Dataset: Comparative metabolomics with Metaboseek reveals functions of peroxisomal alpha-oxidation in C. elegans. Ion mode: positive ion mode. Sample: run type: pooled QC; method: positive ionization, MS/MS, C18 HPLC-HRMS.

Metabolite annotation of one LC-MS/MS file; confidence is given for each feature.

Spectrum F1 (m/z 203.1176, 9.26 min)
84.0810:38[C5H10N+] 120.0443:93[C7H6NO+] 186.0914:3 203.1176:100[precursor]
-> Composition C12H15N2O+; not identified further.

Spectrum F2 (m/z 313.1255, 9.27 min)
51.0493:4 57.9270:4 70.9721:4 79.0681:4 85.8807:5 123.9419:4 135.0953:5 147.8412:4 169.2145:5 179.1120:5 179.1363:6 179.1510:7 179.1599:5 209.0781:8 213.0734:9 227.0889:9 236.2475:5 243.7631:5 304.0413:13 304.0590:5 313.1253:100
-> No annotation.

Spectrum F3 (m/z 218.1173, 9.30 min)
55.0548:1[C4H7+] 62.0605:1 75.9888:1 83.0493:1[C5H7O+] 84.0810:4[C5H10N+] 91.0544:6[C7H7+] 100.0757:15[C5H10NO+] 105.0334:2[C7H5O+] 109.8956:1 112.0755:16[C6H10NO+] 118.0648:1[C8H8N+] 119.0490:7[C8H7O+] 123.9739:1 136.0752:1 140.0704:1[C7H10NO2+] 158.0598:1[C10H8NO+] 166.1789:1 166.1868:1 166.2006:1 172.1118:1[C12H14N+] 174.0910:3[C11H12NO+] 200.1072:3[C13H14NO+] 218.1172:100[precursor]
-> Composition C13H16NO2+; not identified further.
